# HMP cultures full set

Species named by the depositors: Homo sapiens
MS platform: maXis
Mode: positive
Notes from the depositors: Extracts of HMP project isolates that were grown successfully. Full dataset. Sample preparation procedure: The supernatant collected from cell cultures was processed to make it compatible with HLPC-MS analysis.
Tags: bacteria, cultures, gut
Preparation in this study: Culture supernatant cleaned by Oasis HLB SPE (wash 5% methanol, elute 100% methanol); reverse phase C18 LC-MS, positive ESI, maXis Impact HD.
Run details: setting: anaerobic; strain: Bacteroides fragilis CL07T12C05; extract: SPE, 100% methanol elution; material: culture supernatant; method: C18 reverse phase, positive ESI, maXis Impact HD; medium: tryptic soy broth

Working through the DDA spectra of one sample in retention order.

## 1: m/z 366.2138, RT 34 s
110.0709 36 C5H8N3+
138.0663 5 C6H8N3O+
178.1341 18 C10H16N3+
223.1555 60 C11H19N4O+
224.1577 6
229.1550 7 C11H21N2O3+
251.1506 100 C12H19N4O2+
252.1537 11
366.2136 23 precursor
-> C17H28N5O4+; most likely C17H27N5O4 as [M+H]+. No structure assigned. Likely class: Carboxylic acids and derivatives.
Chance of each structure for C17H27N5O4 [M+H]+: CC(C)CC(NC(=O)C(N)Cc1cnc[nH]1)C(=O)N1CCCC1C(=O)O (0.44) | CCC(C)C(NC(=O)C(N)Cc1cnc[nH]1)C(=O)N1CCCC1C(=O)O (0.16) | not listed (0.40)

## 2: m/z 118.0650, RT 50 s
89.9660 1
90.0462 1
91.0550 13 C7H7+
91.0905 1
115.0572 1
118.0646 100 precursor
-> Composition C8H8N+; not identified further.

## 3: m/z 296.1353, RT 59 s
86.0958 17
164.0929 100 C7H10N5+
165.0953 5
296.1350 19 precursor
-> Level 3: C12H17N5O4 | [M+H]+ | N6,N6-Dimethyladenosine or isomer | CN(C)c1ncnc2c1ncn2C1OC(CO)C(O)C1O. Class: Nucleosides, nucleotides, and analogues > Purine nucleosides.

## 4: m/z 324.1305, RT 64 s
85.0284 12 C4H5O2+
120.0807 67 C8H10N+
121.0835 6
136.0616 100 C5H6N5+
137.0634 5
141.0544 14 C7H9O3+
189.0753 22
219.1496 40
220.1529 8
223.1078 41 C11H15N2O3+
224.1113 7
247.1441 13
-> C13H18N5O5+; most likely C13H17N5O5 as [M+H]+. No structure assigned. Likely class: Purine nucleosides.
Chance of each structure for C13H17N5O5 [M+H]+: CCC(=O)OC1C(O)C(CO)OC1n1cnc2c(N)ncnc21 (0.17) | CCOC1OC2C(CO)OC(n3cnc4c(N)ncnc43)C2O1 (0.12) | not listed (0.71)

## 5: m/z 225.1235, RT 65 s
80.0484 6 C5H6N+
83.0652 7
84.0440 20 C4H6NO+
84.0821 6
86.0970 73 C5H12N+
110.0730 12
116.0701 9 C5H10NO2+
120.0790 21
121.0826 7
126.9624 5
129.1013 7 C6H13N2O+
132.0817 6 C9H10N+
134.0968 100 C9H12N+
135.1047 6
136.0774 11
144.0818 8
161.1083 37 C10H13N2+
162.1117 6
169.1298 6
170.1548 18
177.0955 5
179.1194 14
197.1285 74 C10H17N2O2+
197.1619 6
198.1280 8
203.0966 5
206.0929 6
225.1248 36 precursor
-> Composition C11H17N2O3+; not identified further.

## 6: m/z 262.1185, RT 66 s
84.0818 9 C5H10N+
86.0960 24 C5H12N+
91.0539 43 C7H7+
104.0524 25
110.0715 12 C5H8N3+
118.0656 5 C8H8N+
120.0801 14 C8H10N+
126.0906 4 C7H12NO+
129.1029 10
130.0636 10
132.0805 7 C9H10N+
146.0614 9
147.0938 4
147.1103 4
156.0757 5 C6H10N3O2+
157.0764 6 C10H9N2+
157.1304 13
158.0589 5 C10H8NO+
175.0867 36 C10H11N2O+
176.0885 7
188.0707 22 C11H10NO2+
189.0766 4
203.0838 30
244.1664 16
245.0924 100 C13H13N2O3+
246.0957 20
-> C13H16N3O3+; most likely C13H15N3O3 as [M+H]+. No structure assigned.
Chance of each structure for C13H15N3O3 [M+H]+: 2-[(2S,5S)-5-benzyl-3,6-dioxopiperazin-2-yl]acetamide, NC(=O)CC1NC(=O)C(Cc2ccccc2)NC1=O (in silico) (0.21) | not listed (0.79)

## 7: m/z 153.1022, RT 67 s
107.0611 4 C6H7N2+
110.0834 3
121.0736 1
122.0837 3 C7H10N2+•
123.0913 24 C7H11N2+
124.0953 2
135.0913 24 C8H11N2+
136.0949 3
153.1022 100 precursor
-> C8H13N2O+; most likely C8H12N2O as [M+H]+. No structure assigned.
Chance of each structure for C8H12N2O [M+H]+: 2-(3,6-dimethylpyrazin-2-yl)ethanol, Cc1cnc(C)c(CCO)n1 (0.30) | 2-(5,6-dimethylpyrazin-2-yl)ethanol, Cc1ncc(CCO)nc1C (0.07) | Cc1cnc(CCO)c(C)n1 (in silico) (0.06) | not listed (0.57)

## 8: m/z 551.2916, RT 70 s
84.0429 3
86.0956 4 C5H12N+
110.0706 46 C5H8N3+
116.0692 4
120.0799 22 C8H10N+
155.0926 24 C6H11N4O+
158.0891 4
168.0755 3 C7H10N3O2+
176.0811 3 C9H10N3O+
186.0876 8 C7H12N3O3+
221.1011 3 C9H17O6+
231.1123 15 C13H15N2O2+
248.1158 3
249.0986 9 C11H13N4O3+
259.1071 30 C14H15N2O3+
260.1115 9
266.1245 29
267.1282 4
276.1334 26 C14H18N3O3+
288.1104 5
299.1691 8
305.1331 4
323.1461 6
408.2373 7
414.2375 4
436.2286 56 C19H30N7O5+
437.2310 13
551.2919 100 precursor
-> C24H39N8O7+; most likely C24H38N8O7 as [M+H]+. No structure assigned. Likely class: Polypeptides.
Chance of each structure for C24H38N8O7 [M+H]+: CCC(C)C(NC(=O)CNC(=O)C(CCC(N)=O)NC(=O)C(N)Cc1cnc[nH]1)C(=O)N1CCCC1C(=O)O (in silico) (0.07) | CC(C)CC(NC(=O)CNC(=O)C(CCC(N)=O)NC(=O)C(N)Cc1cnc[nH]1)C(=O)N1CCCC1C(=O)O (in silico) (0.05) | not listed (0.88)

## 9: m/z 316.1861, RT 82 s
84.0439 12 C4H6NO+
84.0802 24 C5H10N+
86.0963 7 C5H12N+
91.0538 15 C7H7+
101.0708 5 C4H9N2O+
102.0543 5 C4H8NO2+
115.0862 4 C5H11N2O+
116.0705 18 C5H10NO2+
119.0481 13 C8H7O+
129.1018 50 C6H13N2O+
130.0519 14 C8H6N2+•
130.0617 14 C4H8N3O2+
136.0761 100 C8H10NO+
137.0791 6
147.0440 10 C9H7O2+
147.0760 14 C5H11N2O3+
159.0918 6 C10H11N2+
173.1274 18 C8H17N2O2+
201.1231 4 C9H17N2O3+
210.1595 6 C11H20N3O+
227.1026 21 C10H15N2O4+
244.1300 51
245.1349 7
256.1681 10
270.1245 9
292.1667 17
298.1198 7
309.1719 5
-> C14H26N3O5+; most likely C14H25N3O5 as [M+H]+. No structure assigned.

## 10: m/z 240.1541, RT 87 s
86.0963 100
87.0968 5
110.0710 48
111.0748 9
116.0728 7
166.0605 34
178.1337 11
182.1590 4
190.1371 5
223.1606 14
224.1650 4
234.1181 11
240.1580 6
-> No annotation.

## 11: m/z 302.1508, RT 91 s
86.0961 5 C5H12N+
98.0601 2 C5H8NO+
116.0697 6 C5H10NO2+
118.0650 3 C8H8N+
125.0707 3 C6H9N2O+
130.0654 14 C9H8N+
131.0685 2
132.0820 2
136.0769 6
142.0625 1
144.0807 3 C10H10N+
146.0596 9 C9H8NO+
157.1345 4
159.0913 3 C10H11N2+
169.0732 2
170.0595 5 C11H8NO+
185.1294 2
187.0890 2
188.0716 21 C11H10NO2+
189.0740 2
205.0981 26 C11H13N2O2+
206.0989 3
242.0957 2
256.1500 4
261.1251 7
284.1046 11
285.1081 2
302.1511 100 precursor
-> C16H20N3O3+; most likely C16H19N3O3 as [M+H]+. No structure assigned. Likely class: Carboxylic acids and derivatives.
Chance of each structure for C16H19N3O3 [M+H]+: prolyltryptophan, O=C(O)C(Cc1c[nH]c2ccccc12)NC(=O)C1CCCN1 (0.43) | not listed (0.57)

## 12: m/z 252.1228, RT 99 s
86.0959 7 C5H12N+
118.0646 8 C8H8N+
119.0727 8
120.0798 8 C8H10N+
129.0708 4 C10H9+
146.0962 55 C10H12N+
147.1001 6
192.1010 31 C11H14NO2+
206.1166 100 C12H16NO2+
207.1191 11
252.1227 28 precursor
-> C13H18NO4+; most likely C13H17NO4 as [M+H]+. No structure assigned. Likely class: Carboxylic acids and derivatives.
Chance of each structure for C13H17NO4 [M+H]+: COC(=O)C(C)NC(Cc1ccccc1)C(=O)O (in silico) (0.10) | 1-methyl hydrogen 3-phenyl-2(s),2'(s)-iminodipropionate, COC(=O)C(Cc1ccccc1)NC(C)C(=O)O (0.08) | CC(CC(=O)O)NC(Cc1ccccc1)C(=O)O (in silico) (0.04) | not listed (0.78)

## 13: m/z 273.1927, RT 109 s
85.0288 2
86.0963 6
88.0773 2
95.0554 2
99.0812 5 C6H11O+
112.0864 6 C5H10N3+
115.0861 5 C5H11N2O+
116.0416 2
116.0703 16 C5H10NO2+
116.1065 3 C6H14NO+
120.0834 5
129.1009 2
130.0967 16 C5H12N3O+
140.0482 2
147.1151 2
158.0914 13 C6H12N3O2+
170.1447 2
175.1179 18 C6H15N4O2+
181.0991 2
183.1145 3
197.0854 2
214.1447 9 C11H20NO3+
227.1720 2
248.1603 2
256.1620 11
257.0966 2
264.0946 2
273.1923 100 precursor
-> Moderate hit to Arg-C6:0, CCCCCC(=O)NC(CCCNC(=N)N)C(=O)O; C12H24N4O3 as [M+H]+. The formula is firmer than the structure.

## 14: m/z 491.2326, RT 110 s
110.0714 5 C5H8N3+
116.0703 43 C5H10NO2+
120.0807 55 C8H10N+
121.0838 4
181.0968 5 C9H13N2O2+
229.1009 8
263.1391 100 C14H19N2O3+
264.1428 13
338.8475 9
-> C24H35N4O5S+; most likely C24H34N4O5S as [M+H]+. No structure assigned. Likely class: Polypeptides.
Chance of each structure for C24H34N4O5S [M+H]+: CSCCC(NC(=O)C1CCCN1)C(=O)NC(Cc1ccccc1)C(=O)N1CCCC1C(=O)O (in silico) (0.15) | not listed (0.85)

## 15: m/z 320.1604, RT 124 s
84.0444 4 C4H6NO+
86.0961 9 C5H12N+
110.0700 8 C5H8N3+
116.0714 12 C5H10NO2+
120.0807 22 C8H10N+
127.0862 100 C6H11N2O+
128.0905 9
129.1019 10 C6H13N2O+
132.0794 7 C9H10N+
136.0744 14 C8H10NO+
147.1129 6 C6H15N2O2+
155.0821 84 C7H11N2O2+
156.0844 9
161.0751 5
166.0876 8
173.0978 4
175.1168 4
199.1180 5
227.1159 6 C14H15N2O+
245.1220 4
263.1392 35 C14H19N2O3+
264.1420 8
301.1589 7
303.1354 7 C16H19N2O4+
303.1624 8
320.1604 23 precursor
-> C16H22N3O4+; most likely C16H21N3O4 as [M+H]+. No structure assigned.
Chance of each structure for C16H21N3O4 [M+H]+: Gly-Phe-Pro, NCC(=O)NC(Cc1ccccc1)C(=O)N1CCCC1C(=O)O (0.09) | Gly-Pro-Phe, NCC(=O)N1CCCC1C(=O)NC(Cc1ccccc1)C(=O)O (0.09) | not listed (0.82)

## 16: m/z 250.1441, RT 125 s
91.0534 5 C7H7+
103.0520 4
118.0645 12 C8H8N+
119.0732 40 C8H9N+•
120.0803 21 C8H10N+
121.0781 5
204.1390 100 C13H18NO+
205.1426 17
232.1332 5 C14H18NO2+
250.1429 49 precursor
-> Composition C14H20NO3+; not identified further. Likely class: Carboxylic acids and derivatives.

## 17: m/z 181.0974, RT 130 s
84.0431 1 C4H6NO+
98.0594 1 C5H8NO+
125.0710 15 C6H9N2O+
126.0726 1
153.1020 4 C8H13N2O+
154.1072 1
181.0976 100 precursor
-> Composition C9H13N2O2+; not identified further. May be an in-source fragment.

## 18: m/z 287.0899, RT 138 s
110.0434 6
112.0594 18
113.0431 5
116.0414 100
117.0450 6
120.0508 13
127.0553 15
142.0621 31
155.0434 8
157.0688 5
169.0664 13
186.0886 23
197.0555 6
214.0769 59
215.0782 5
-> No confident match or formula.

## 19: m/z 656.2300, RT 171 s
86.0829 5
116.0525 8
120.0619 9 C5H8F2N+
138.0337 100
139.0367 9
140.0496 13
169.1098 8
192.0842 5 C8H12F2NO2+
197.0984 5
207.0818 6
213.0930 5
217.1004 9
229.1205 39
230.1224 5
235.0721 41 C14H10F3+
236.0741 6
263.0636 9
342.1270 5
360.1410 6
382.1200 29
383.1216 7
410.1094 51
411.1126 11
479.1579 6
620.2115 5 C31H33F3NO9+
638.2212 96 C31H35F3NO10+
639.2242 36
640.2255 7
-> Formula C31H36F3NO11 ([M+H]+), rings plus double bonds: 13. No structure assigned.

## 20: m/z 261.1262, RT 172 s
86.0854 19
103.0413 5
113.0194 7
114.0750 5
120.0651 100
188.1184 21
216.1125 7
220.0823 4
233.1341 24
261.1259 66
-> No confident match or formula.
